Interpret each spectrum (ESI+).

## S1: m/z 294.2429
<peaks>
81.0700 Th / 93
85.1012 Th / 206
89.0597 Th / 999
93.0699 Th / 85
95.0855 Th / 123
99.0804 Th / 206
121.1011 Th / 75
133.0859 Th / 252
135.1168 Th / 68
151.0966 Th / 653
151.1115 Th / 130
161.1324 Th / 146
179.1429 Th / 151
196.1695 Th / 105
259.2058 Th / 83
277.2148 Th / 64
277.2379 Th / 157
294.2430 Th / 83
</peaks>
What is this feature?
Composition C18H32NO2+; not identified further. Estimated probability 0.91. tR 10.0 min.
Assigned peaks: 81.0700 = C6H9+; 85.1012 = C6H13+; 93.0699 = C7H9+; 95.0855 = C7H11+; 99.0804 = C6H11O+; 121.1011 = C9H13+; 135.1168 = C10H15+; 151.1115 = C10H15O+; 161.1324 = C12H17+; 179.1429 = C12H19O+; 196.1695 = C12H22NO+ loss of C6H10O; 259.2058 = C18H27O+ loss of H2O + NH3; 294.2430 = C18H32NO2+ (precursor)

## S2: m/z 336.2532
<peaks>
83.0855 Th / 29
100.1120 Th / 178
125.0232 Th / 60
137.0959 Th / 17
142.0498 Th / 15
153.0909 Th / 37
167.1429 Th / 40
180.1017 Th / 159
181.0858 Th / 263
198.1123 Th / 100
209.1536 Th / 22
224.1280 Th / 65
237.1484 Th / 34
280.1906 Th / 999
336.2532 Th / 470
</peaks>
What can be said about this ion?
C20H34NO3+; most likely C20H33NO3 as [M+H]+. No structure assigned. Estimated probability 0.97. tR 10.2 min.
Assigned peaks: 100.1120 = C6H14N+; 125.0232 = C6H5O3+; 180.1017 = C10H14NO2+; 181.0858 = C10H13O3+; 198.1123 = C10H16NO3+; 224.1280 = C12H18NO3+; 280.1906 = C16H26NO3+ loss of C4H8; 336.2532 = C20H34NO3+ (precursor)

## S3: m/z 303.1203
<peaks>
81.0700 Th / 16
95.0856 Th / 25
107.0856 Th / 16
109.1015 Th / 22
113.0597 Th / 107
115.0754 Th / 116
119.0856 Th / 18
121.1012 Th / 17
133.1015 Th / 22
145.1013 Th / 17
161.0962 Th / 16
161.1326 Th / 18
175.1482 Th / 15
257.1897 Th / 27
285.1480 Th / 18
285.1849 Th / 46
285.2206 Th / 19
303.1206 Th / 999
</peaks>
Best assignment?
C15H20NaO5+; most likely C15H20O5 as [M+Na]+. No structure assigned. Estimated probability 0.93. tR 9.5 min.
Assigned peaks: 81.0700 = C6H9+; 95.0856 = C7H11+; 107.0856 = C8H11+; 109.1015 = C8H13+; 113.0597 = C6H9O2+; 115.0754 = C6H11O2+; 119.0856 = C9H11+; 121.1012 = C9H13+; 133.1015 = C10H13+; 145.1013 = C11H13+; 161.0962 = C11H13O+; 161.1326 = C12H17+; 175.1482 = C13H19+; 303.1206 = C15H20NaO5+ (precursor)

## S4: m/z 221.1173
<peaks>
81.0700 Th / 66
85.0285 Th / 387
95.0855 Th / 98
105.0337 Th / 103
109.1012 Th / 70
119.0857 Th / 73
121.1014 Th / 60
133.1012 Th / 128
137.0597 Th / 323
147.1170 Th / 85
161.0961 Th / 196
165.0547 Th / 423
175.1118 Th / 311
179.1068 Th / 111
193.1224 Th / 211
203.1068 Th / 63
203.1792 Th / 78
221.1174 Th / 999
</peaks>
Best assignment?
Composition C13H17O3+; not identified further. Estimated probability 1.00. tR 10.3 min.
Assigned peaks: 81.0700 = C6H9+; 85.0285 = C4H5O2+; 95.0855 = C7H11+; 105.0337 = C7H5O+; 109.1012 = C8H13+; 119.0857 = C9H11+; 121.1014 = C9H13+; 133.1012 = C10H13+ loss of C3H4O3; 137.0597 = C8H9O2+ loss of C5H8O; 147.1170 = C11H15+ loss of C2H2O3; 161.0961 = C11H13O+ loss of C2H4O2; 165.0547 = C9H9O3+ loss of C4H8; 175.1118 = C12H15O+ loss of CH2O2; 179.1068 = C11H15O2+ loss of C2H2O; 193.1224 = C12H17O2+ loss of CO; 203.1068 = C13H15O2+ loss of H2O; 221.1174 = C13H17O3+ (precursor)

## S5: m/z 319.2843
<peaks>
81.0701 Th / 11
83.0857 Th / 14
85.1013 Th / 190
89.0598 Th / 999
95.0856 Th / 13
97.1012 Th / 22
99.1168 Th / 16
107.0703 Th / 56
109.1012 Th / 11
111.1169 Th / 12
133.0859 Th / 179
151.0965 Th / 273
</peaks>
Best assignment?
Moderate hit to Triethylene Glycol Monododecyl Ether, CCCCCCCCCCCCOCCOCCOCCO; C18H38O4 as [M+H]+. The formula is firmer than the structure. The spectrum does not place double bonds or branches. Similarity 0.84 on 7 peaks. tR 10.9 min.
Assigned peaks: 85.1013 = C6H13+; 97.1012 = C7H13+; 99.1168 = C7H15+; 107.0703 = C4H11O3+; 151.0965 = C6H15O4+

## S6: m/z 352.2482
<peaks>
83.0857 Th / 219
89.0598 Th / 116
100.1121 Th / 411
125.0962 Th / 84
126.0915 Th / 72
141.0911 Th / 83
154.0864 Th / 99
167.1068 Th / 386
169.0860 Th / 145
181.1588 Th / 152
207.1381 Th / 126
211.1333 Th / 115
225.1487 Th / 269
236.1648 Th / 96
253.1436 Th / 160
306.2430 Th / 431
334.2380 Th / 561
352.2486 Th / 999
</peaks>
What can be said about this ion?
Composition C20H34NO4+; not identified further. Estimated probability 1.00. tR 10.4 min.
Assigned peaks: 83.0857 = C6H11+; 100.1121 = C6H14N+; 125.0962 = C8H13O+; 126.0915 = C7H12NO+; 141.0911 = C8H13O2+; 154.0864 = C8H12NO2+; 167.1068 = C10H15O2+; 169.0860 = C9H13O3+; 181.1588 = C12H21O+; 207.1381 = C13H19O2+; 211.1333 = C12H19O3+; 225.1487 = C13H21O3+; 236.1648 = C14H22NO2+; 253.1436 = C14H21O4+ loss of C6H13N; 306.2430 = C19H32NO2+ loss of CH2O2; 334.2380 = C20H32NO3+ loss of H2O; 352.2486 = C20H34NO4+ (precursor)

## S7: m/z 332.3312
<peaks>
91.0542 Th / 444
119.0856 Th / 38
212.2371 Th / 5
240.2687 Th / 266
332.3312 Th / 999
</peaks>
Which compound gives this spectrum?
Benzyl-dimethyl-tetradecylammonium, CCCCCCCCCCCCCC[N+](C)(C)Cc1ccccc1 or a close isomer (C23H42N, [M]+). Class: Benzene and substituted derivatives. Estimated probability 0.99. tR 10.6 min.
Assigned peaks: 91.0542 = C7H7+; 119.0856 = C9H11+; 240.2687 = C16H34N+ loss of C7H8; 332.3312 = C23H42N+ (precursor)
Structure candidates for C23H42N [M]+, most likely first: Benzyl-dimethyl-tetradecylammonium, CCCCCCCCCCCCCC[N+](C)(C)Cc1ccccc1: 0.99; not listed: 0.01

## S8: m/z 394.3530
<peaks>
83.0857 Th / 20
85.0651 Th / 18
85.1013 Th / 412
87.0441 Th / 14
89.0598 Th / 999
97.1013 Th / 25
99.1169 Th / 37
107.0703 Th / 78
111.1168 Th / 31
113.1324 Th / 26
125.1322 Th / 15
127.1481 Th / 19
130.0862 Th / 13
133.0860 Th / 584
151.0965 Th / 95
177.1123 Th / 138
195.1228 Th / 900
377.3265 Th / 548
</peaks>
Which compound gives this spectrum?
C21H48NO5+; most likely C21H44O5 as [M+NH4]+. No structure assigned. Estimated probability 0.99. tR 10.9 min.
Assigned peaks: 85.1013 = C6H13+; 107.0703 = C4H11O3+; 151.0965 = C6H15O4+; 195.1228 = C8H19O5+; 377.3265 = C21H45O5+ loss of NH3
Structure candidates for C21H44O5 [M+NH4]+, most likely first: 2-[2-[2-(2-tridecoxyethoxy)ethoxy]ethoxy]ethanol, CCCCCCCCCCCCCOCCOCCOCCOCCO: 0.39; 2-[2-[2-[2-(11-methyldodecoxy)ethoxy]ethoxy]ethoxy]ethanol, CC(C)CCCCCCCCCCOCCOCCOCCOCCO: 0.11; CCCCCCCCCC(C)CCOCCOCCOCCOCCO (in silico): 0.03; not listed: 0.47

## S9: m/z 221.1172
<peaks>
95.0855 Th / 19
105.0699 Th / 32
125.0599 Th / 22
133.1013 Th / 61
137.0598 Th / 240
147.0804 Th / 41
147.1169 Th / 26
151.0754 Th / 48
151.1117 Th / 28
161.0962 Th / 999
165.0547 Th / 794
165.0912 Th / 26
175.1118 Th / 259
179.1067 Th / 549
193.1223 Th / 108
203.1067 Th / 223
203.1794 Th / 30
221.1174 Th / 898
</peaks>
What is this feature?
Composition C13H17O3+; not identified further. Estimated probability 1.00. tR 10.4 min.
Assigned peaks: 133.1013 = C10H13+ loss of C3H4O3; 137.0598 = C8H9O2+ loss of C5H8O; 147.0804 = C10H11O+ loss of C3H6O2; 151.0754 = C9H11O2+ loss of C4H6O; 161.0962 = C11H13O+ loss of C2H4O2; 165.0547 = C9H9O3+ loss of C4H8; 175.1118 = C12H15O+ loss of CH2O2; 179.1067 = C11H15O2+ loss of C2H2O; 193.1223 = C12H17O2+ loss of CO; 203.1067 = C13H15O2+ loss of H2O; 221.1174 = C13H17O3+ (precursor)

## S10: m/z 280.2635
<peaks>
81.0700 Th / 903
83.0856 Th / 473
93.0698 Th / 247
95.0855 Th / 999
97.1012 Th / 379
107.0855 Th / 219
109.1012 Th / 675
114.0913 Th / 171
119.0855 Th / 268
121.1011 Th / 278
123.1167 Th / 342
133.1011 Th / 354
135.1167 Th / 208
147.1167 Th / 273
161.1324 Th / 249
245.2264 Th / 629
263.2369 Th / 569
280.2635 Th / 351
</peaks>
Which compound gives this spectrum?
Composition C18H34NO+; not identified further. Estimated probability 0.99. tR 10.6 min.
Assigned peaks: 81.0700 = C6H9+; 83.0856 = C6H11+; 93.0698 = C7H9+; 95.0855 = C7H11+; 97.1012 = C7H13+; 107.0855 = C8H11+; 109.1012 = C8H13+; 114.0913 = C6H12NO+; 119.0855 = C9H11+; 121.1011 = C9H13+; 123.1167 = C9H15+; 133.1011 = C10H13+; 135.1167 = C10H15+; 147.1167 = C11H15+; 245.2264 = C18H29+ loss of H2O + NH3; 263.2369 = C18H31O+ loss of NH3; 280.2635 = C18H34NO+ (precursor)

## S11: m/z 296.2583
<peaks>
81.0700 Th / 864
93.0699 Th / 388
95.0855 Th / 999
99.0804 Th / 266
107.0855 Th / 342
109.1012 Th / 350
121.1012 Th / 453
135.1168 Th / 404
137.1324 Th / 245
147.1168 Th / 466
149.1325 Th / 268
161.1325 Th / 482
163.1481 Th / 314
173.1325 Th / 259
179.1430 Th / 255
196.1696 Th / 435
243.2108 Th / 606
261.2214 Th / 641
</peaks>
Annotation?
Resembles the [M+H]+ spectrum of FA 18:3 (m/z 279.2319); the precursor differs by +H3N. That gives C18H34NO2+. The scaffold is a hypothesis. tR 10.4 min.
Assigned peaks: 81.0700 = C6H9+; 93.0699 = C7H9+; 95.0855 = C7H11+; 99.0804 = C6H11O+; 107.0855 = C8H11+; 109.1012 = C8H13+; 121.1012 = C9H13+; 135.1168 = C10H15+; 137.1324 = C10H17+; 147.1168 = C11H15+; 149.1325 = C11H17+; 161.1325 = C12H17+; 163.1481 = C12H19+; 179.1430 = C12H19O+; 196.1696 = C12H22NO+; 243.2108 = C18H27+ loss of 2 H2O + NH3; 261.2214 = C18H29O+ loss of H2O + NH3

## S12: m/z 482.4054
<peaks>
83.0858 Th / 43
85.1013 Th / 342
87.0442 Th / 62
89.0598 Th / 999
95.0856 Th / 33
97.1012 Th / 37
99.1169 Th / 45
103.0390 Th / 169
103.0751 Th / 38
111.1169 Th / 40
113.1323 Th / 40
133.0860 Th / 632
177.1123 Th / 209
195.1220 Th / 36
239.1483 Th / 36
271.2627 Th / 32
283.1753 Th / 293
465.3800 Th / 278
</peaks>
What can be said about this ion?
C25H56NO7+; most likely C25H52O7 as [M+NH4]+. No structure assigned. Class: Organooxygen compounds. Estimated probability 0.97. tR 10.8 min.
Assigned peaks: 83.0858 = C6H11+; 85.1013 = C6H13+; 87.0442 = C4H7O2+; 99.1169 = C7H15+; 103.0390 = C4H7O3+; 111.1169 = C8H15+; 113.1323 = C8H17+; 283.1753 = C12H27O7+; 465.3800 = C25H53O7+ loss of NH3
Structure candidates for C25H52O7 [M+NH4]+, most likely first: CCCCCCCCCCCCCOCCOCCOCCOCCOCCOCCO: 0.30; CC(C)CCCCCCCCCCOCCOCCOCCOCCOCCOCCO: 0.09; not listed: 0.61

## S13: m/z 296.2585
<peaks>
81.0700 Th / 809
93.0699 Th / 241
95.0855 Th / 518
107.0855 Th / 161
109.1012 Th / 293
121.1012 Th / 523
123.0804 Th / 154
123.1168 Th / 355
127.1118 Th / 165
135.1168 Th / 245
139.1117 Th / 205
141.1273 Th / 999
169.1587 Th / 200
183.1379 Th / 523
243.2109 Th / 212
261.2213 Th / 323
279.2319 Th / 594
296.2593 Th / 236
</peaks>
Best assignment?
Composition C18H34NO2+; not identified further. Estimated probability 1.00. tR 10.3 min.
Assigned peaks: 81.0700 = C6H9+; 93.0699 = C7H9+; 95.0855 = C7H11+; 107.0855 = C8H11+; 109.1012 = C8H13+; 121.1012 = C9H13+; 123.0804 = C8H11O+; 123.1168 = C9H15+; 127.1118 = C8H15O+; 135.1168 = C10H15+; 139.1117 = C9H15O+; 141.1273 = C9H17O+; 169.1587 = C11H21O+; 183.1379 = C11H19O2+; 243.2109 = C18H27+ loss of 2 H2O + NH3; 261.2213 = C18H29O+ loss of H2O + NH3; 279.2319 = C18H31O2+ loss of NH3; 296.2593 = C18H34NO2+ (precursor)

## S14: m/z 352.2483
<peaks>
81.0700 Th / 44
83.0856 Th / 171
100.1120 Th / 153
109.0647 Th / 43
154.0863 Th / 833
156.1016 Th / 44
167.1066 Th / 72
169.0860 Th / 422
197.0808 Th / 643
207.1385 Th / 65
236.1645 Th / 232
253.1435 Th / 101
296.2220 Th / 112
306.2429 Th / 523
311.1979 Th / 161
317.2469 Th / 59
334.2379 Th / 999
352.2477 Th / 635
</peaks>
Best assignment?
Composition C20H34NO4+; not identified further. Estimated probability 1.00. tR 10.6 min.
Assigned peaks: 81.0700 = C6H9+; 83.0856 = C6H11+; 100.1120 = C6H14N+; 109.0647 = C7H9O+; 154.0863 = C8H12NO2+; 156.1016 = C8H14NO2+; 167.1066 = C10H15O2+; 169.0860 = C9H13O3+; 197.0808 = C10H13O4+; 207.1385 = C13H19O2+; 236.1645 = C14H22NO2+; 253.1435 = C14H21O4+ loss of C6H13N; 296.2220 = C17H30NO3+ loss of C3H4O; 306.2429 = C19H32NO2+ loss of CH2O2; 334.2379 = C20H32NO3+ loss of H2O; 352.2477 = C20H34NO4+ (precursor)

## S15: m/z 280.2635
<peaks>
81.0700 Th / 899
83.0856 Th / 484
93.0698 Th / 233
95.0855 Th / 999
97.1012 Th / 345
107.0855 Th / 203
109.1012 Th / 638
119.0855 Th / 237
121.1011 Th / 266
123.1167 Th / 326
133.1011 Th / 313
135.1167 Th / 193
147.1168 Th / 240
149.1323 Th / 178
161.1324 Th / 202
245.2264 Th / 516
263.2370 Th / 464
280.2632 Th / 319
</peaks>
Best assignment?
Composition C18H34NO+; not identified further. Estimated probability 0.99. tR 10.5 min.
Assigned peaks: 81.0700 = C6H9+; 83.0856 = C6H11+; 93.0698 = C7H9+; 95.0855 = C7H11+; 97.1012 = C7H13+; 107.0855 = C8H11+; 109.1012 = C8H13+; 119.0855 = C9H11+; 121.1011 = C9H13+; 123.1167 = C9H15+; 133.1011 = C10H13+; 135.1167 = C10H15+; 147.1168 = C11H15+; 149.1323 = C11H17+; 245.2264 = C18H29+ loss of H2O + NH3; 263.2370 = C18H31O+ loss of NH3; 280.2632 = C18H34NO+ (precursor)

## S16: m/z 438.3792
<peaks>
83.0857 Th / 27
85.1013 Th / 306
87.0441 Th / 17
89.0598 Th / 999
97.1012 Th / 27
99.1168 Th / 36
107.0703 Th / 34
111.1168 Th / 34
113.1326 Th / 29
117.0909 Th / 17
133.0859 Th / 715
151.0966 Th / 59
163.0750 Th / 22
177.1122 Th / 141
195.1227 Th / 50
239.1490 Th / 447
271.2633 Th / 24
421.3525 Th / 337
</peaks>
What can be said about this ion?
C23H52NO6+; most likely C23H48O6 as [M+NH4]+. No structure assigned. Estimated probability 0.99. tR 10.9 min.
Assigned peaks: 85.1013 = C6H13+; 151.0966 = C6H15O4+; 195.1227 = C8H19O5+; 239.1490 = C10H23O6+; 421.3525 = C23H49O6+ loss of NH3
Structure candidates for C23H48O6 [M+NH4]+, most likely first: 2-[2-[2-[2-(2-tridecoxyethoxy)ethoxy]ethoxy]ethoxy]ethanol, CCCCCCCCCCCCCOCCOCCOCCOCCOCCO: 0.30; not listed: 0.70

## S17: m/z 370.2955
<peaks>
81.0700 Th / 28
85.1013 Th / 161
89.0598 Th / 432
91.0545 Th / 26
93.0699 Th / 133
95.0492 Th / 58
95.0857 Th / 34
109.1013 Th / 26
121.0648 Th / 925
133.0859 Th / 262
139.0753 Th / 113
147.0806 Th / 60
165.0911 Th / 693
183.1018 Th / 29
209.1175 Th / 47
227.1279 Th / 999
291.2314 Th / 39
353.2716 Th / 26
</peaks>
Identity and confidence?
C21H40NO4+; most likely C21H36O4 as [M+NH4]+. No structure assigned. Estimated probability 0.99. tR 10.8 min.
Assigned peaks: 85.1013 = C6H13+; 93.0699 = C7H9+; 95.0492 = C6H7O+; 121.0648 = C8H9O+; 139.0753 = C8H11O2+; 147.0806 = C10H11O+; 165.0911 = C10H13O2+; 227.1279 = C12H19O4+
Structure candidates for C21H36O4 [M+NH4]+, most likely first: CCCCCCC(C)(C)c1ccc(OCCOCCOCCO)cc1: 0.29; not listed: 0.71

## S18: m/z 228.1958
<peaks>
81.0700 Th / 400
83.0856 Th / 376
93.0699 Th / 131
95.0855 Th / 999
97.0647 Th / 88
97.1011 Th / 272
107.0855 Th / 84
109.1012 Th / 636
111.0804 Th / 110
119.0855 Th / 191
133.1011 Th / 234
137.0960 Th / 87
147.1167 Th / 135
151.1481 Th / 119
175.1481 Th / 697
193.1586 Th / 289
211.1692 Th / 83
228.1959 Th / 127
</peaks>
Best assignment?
Composition C13H26NO2+; not identified further. Estimated probability 1.00. tR 9.4 min.
Assigned peaks: 81.0700 = C6H9+; 83.0856 = C6H11+; 93.0699 = C7H9+; 95.0855 = C7H11+; 97.0647 = C6H9O+; 97.1011 = C7H13+; 107.0855 = C8H11+; 109.1012 = C8H13+; 111.0804 = C7H11O+; 119.0855 = C9H11+; 133.1011 = C10H13+ loss of C3H13NO2; 147.1167 = C11H15+ loss of C2H11NO2; 151.1481 = C11H19+ loss of C2H7NO2; 175.1481 = C13H19+ loss of 2 H2O + NH3; 193.1586 = C13H21O+ loss of H2O + NH3; 211.1692 = C13H23O2+ loss of NH3; 228.1959 = C13H26NO2+ (precursor)

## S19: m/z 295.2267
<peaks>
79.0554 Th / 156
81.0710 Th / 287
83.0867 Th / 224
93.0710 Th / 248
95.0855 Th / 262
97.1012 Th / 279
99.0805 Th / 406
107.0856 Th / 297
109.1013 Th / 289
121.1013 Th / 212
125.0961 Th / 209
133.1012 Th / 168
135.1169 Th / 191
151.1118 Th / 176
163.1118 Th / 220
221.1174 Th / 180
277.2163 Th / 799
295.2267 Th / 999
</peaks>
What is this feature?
Composition C18H31O3+; not identified further. Estimated probability 1.00. tR 9.9 min.
Assigned peaks: 95.0855 = C7H11+; 97.1012 = C7H13+; 99.0805 = C6H11O+; 107.0856 = C8H11+; 109.1013 = C8H13+; 121.1013 = C9H13+; 125.0961 = C8H13O+; 133.1012 = C10H13+; 135.1169 = C10H15+; 151.1118 = C10H15O+; 163.1118 = C11H15O+; 277.2163 = C18H29O2+ loss of H2O; 295.2267 = C18H31O3+ (precursor)

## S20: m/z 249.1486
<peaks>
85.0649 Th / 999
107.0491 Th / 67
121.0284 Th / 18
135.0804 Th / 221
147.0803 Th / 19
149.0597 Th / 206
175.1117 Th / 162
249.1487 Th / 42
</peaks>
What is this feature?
Composition C15H21O3+; not identified further. Estimated probability 1.00. tR 9.8 min.
Assigned peaks: 85.0649 = C5H9O+; 107.0491 = C7H7O+; 135.0804 = C9H11O+; 149.0597 = C9H9O2+; 175.1117 = C12H15O+ loss of C3H6O2; 249.1487 = C15H21O3+ (precursor)

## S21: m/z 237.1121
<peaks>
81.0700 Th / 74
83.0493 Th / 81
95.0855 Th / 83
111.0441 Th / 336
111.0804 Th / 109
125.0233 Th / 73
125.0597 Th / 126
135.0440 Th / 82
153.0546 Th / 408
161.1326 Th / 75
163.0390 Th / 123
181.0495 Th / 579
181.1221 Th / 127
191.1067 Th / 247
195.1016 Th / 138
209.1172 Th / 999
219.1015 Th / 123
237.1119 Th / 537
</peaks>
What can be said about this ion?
Composition C13H17O4+; not identified further. Estimated probability 0.99. tR 10.1 min.
Assigned peaks: 81.0700 = C6H9+; 83.0493 = C5H7O+; 95.0855 = C7H11+; 111.0441 = C6H7O2+; 111.0804 = C7H11O+; 125.0233 = C6H5O3+; 125.0597 = C7H9O2+; 135.0440 = C8H7O2+; 153.0546 = C8H9O3+ loss of C5H8O; 163.0390 = C9H7O3+ loss of C4H10O; 181.0495 = C9H9O4+ loss of C4H8; 181.1221 = C11H17O2+ loss of C2O2; 191.1067 = C12H15O2+ loss of CH2O2; 195.1016 = C11H15O3+ loss of C2H2O; 209.1172 = C12H17O3+ loss of CO; 219.1015 = C13H15O3+ loss of H2O; 237.1119 = C13H17O4+ (precursor)

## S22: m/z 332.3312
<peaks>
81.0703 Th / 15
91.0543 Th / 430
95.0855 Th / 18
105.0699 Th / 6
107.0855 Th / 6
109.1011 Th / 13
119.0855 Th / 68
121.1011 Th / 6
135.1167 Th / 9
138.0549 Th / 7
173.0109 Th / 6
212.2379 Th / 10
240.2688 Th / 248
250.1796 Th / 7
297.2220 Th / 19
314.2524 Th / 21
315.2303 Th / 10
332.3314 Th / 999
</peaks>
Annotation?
Benzyl-dimethyl-tetradecylammonium, CCCCCCCCCCCCCC[N+](C)(C)Cc1ccccc1 or a close isomer (C23H42N, [M]+). Class: Benzene and substituted derivatives. Estimated probability 0.96. tR 10.8 min.
Assigned peaks: 91.0543 = C7H7+; 95.0855 = C7H11+; 119.0855 = C9H11+; 240.2688 = C16H34N+ loss of C7H8; 332.3314 = C23H42N+ (precursor)
Structure candidates for C23H42N [M]+, most likely first: Benzyl-dimethyl-tetradecylammonium, CCCCCCCCCCCCCC[N+](C)(C)Cc1ccccc1: 0.96; not listed: 0.04

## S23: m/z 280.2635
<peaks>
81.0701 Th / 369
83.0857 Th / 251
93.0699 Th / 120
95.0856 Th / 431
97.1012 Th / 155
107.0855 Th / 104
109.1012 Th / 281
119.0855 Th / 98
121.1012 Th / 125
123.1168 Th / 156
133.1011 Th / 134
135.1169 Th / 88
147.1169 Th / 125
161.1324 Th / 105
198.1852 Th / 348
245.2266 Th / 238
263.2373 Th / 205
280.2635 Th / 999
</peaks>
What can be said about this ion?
Composition C18H34NO+; not identified further. Class: Fatty Acyls. Estimated probability 1.00. tR 10.8 min.
Assigned peaks: 81.0701 = C6H9+; 83.0857 = C6H11+; 93.0699 = C7H9+; 95.0856 = C7H11+; 97.1012 = C7H13+; 107.0855 = C8H11+; 109.1012 = C8H13+; 119.0855 = C9H11+; 121.1012 = C9H13+; 123.1168 = C9H15+; 133.1011 = C10H13+; 135.1169 = C10H15+; 147.1169 = C11H15+; 198.1852 = C12H24NO+ loss of C6H10; 245.2266 = C18H29+ loss of H2O + NH3; 263.2373 = C18H31O+ loss of NH3; 280.2635 = C18H34NO+ (precursor)

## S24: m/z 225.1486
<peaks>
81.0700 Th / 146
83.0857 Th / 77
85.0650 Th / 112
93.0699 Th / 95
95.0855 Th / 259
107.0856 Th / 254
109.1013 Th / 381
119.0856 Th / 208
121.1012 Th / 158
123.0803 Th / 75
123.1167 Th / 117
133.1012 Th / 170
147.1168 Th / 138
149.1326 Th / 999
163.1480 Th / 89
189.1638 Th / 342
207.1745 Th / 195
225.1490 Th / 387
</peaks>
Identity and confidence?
Composition C13H21O3+; not identified further. Estimated probability 1.00. tR 9.5 min.
Assigned peaks: 81.0700 = C6H9+; 83.0857 = C6H11+; 85.0650 = C5H9O+; 93.0699 = C7H9+; 95.0855 = C7H11+; 107.0856 = C8H11+; 109.1013 = C8H13+; 119.0856 = C9H11+; 121.1012 = C9H13+; 123.0803 = C8H11O+; 123.1167 = C9H15+; 133.1012 = C10H13+ loss of C3H8O3; 147.1168 = C11H15+ loss of C2H6O3; 149.1326 = C11H17+ loss of C2H4O3; 163.1480 = C12H19+ loss of CH2O3; 225.1490 = C13H21O3+ (precursor)

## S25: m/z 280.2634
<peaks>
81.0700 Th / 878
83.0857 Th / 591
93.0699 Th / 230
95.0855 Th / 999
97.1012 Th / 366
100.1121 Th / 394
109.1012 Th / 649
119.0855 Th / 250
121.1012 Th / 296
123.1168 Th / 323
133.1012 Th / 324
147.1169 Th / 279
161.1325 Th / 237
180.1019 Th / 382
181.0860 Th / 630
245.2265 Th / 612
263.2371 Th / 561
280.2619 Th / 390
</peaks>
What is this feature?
Composition C18H34NO+; not identified further. Estimated probability 1.00. tR 10.2 min.
Assigned peaks: 81.0700 = C6H9+; 83.0857 = C6H11+; 93.0699 = C7H9+; 95.0855 = C7H11+; 97.1012 = C7H13+; 100.1121 = C6H14N+; 109.1012 = C8H13+; 119.0855 = C9H11+; 121.1012 = C9H13+; 123.1168 = C9H15+; 133.1012 = C10H13+; 147.1169 = C11H15+; 245.2265 = C18H29+ loss of H2O + NH3; 263.2371 = C18H31O+ loss of NH3; 280.2619 = C18H34NO+ (precursor)

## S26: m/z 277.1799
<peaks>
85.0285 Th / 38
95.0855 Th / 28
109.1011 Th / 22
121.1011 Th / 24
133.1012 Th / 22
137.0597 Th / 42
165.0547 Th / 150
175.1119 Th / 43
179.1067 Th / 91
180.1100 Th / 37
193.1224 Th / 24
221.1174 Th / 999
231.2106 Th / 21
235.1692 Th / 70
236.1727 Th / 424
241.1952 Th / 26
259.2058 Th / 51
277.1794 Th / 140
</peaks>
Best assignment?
Composition C17H25O3+; not identified further. Estimated probability 0.98. tR 10.3 min.
Assigned peaks: 137.0597 = C8H9O2+; 165.0547 = C9H9O3+; 175.1119 = C12H15O+; 179.1067 = C11H15O2+ loss of C6H10O; 221.1174 = C13H17O3+ loss of C4H8; 235.1692 = C15H23O2+ loss of C2H2O; 277.1794 = C17H25O3+ (precursor)

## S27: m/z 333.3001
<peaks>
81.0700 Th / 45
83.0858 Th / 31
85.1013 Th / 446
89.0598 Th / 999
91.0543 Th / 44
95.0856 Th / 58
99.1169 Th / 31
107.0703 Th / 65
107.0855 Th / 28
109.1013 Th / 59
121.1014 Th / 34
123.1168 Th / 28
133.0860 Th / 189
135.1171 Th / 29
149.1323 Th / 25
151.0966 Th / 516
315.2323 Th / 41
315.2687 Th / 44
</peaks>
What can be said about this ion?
Composition C19H41O4+; not identified further. Estimated probability 1.00. tR 11.0 min.
Assigned peaks: 81.0700 = C6H9+; 85.1013 = C6H13+; 91.0543 = C7H7+; 95.0856 = C7H11+; 107.0703 = C4H11O3+; 109.1013 = C8H13+; 151.0966 = C6H15O4+

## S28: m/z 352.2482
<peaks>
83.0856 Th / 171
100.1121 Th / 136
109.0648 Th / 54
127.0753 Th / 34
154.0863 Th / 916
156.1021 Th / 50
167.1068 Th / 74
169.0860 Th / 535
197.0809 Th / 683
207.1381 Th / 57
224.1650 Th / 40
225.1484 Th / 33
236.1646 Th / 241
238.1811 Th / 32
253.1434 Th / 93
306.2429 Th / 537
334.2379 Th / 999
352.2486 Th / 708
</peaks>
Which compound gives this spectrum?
Composition C20H34NO4+; not identified further. Estimated probability 1.00. tR 10.5 min.
Assigned peaks: 83.0856 = C6H11+; 100.1121 = C6H14N+; 109.0648 = C7H9O+; 154.0863 = C8H12NO2+; 156.1021 = C8H14NO2+; 167.1068 = C10H15O2+; 169.0860 = C9H13O3+; 197.0809 = C10H13O4+; 207.1381 = C13H19O2+; 224.1650 = C13H22NO2+; 236.1646 = C14H22NO2+; 253.1434 = C14H21O4+ loss of C6H13N; 306.2429 = C19H32NO2+ loss of CH2O2; 334.2379 = C20H32NO3+ loss of H2O; 352.2486 = C20H34NO4+ (precursor)

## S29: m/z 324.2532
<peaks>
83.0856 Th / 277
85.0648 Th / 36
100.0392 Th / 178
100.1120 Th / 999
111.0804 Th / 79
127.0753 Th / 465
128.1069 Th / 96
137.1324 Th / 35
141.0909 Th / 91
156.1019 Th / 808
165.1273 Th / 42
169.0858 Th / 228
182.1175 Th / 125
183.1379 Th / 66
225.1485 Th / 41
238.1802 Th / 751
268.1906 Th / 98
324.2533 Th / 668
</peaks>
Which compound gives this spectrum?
C19H34NO3+; most likely C19H33NO3 as [M+H]+. No structure assigned. Estimated probability 0.95. tR 10.4 min.
Assigned peaks: 83.0856 = C6H11+; 100.0392 = C4H6NO2+; 100.1120 = C6H14N+; 111.0804 = C7H11O+; 127.0753 = C7H11O2+; 128.1069 = C7H14NO+; 141.0909 = C8H13O2+; 156.1019 = C8H14NO2+; 165.1273 = C11H17O+; 169.0858 = C9H13O3+; 182.1175 = C10H16NO2+; 183.1379 = C11H19O2+; 225.1485 = C13H21O3+ loss of C6H13N; 238.1802 = C14H24NO2+ loss of C5H10O; 268.1906 = C15H26NO3+ loss of C4H8; 324.2533 = C19H34NO3+ (precursor)

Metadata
Source given for the study: environmental samples
Instrument: Q Exactive
Preparation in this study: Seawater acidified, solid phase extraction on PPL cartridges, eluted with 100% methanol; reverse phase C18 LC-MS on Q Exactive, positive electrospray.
Extract: solid phase extraction (PPL), methanol
Method: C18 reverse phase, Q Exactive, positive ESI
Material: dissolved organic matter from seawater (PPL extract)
Dataset: Lab ETNP 2017 and 2018
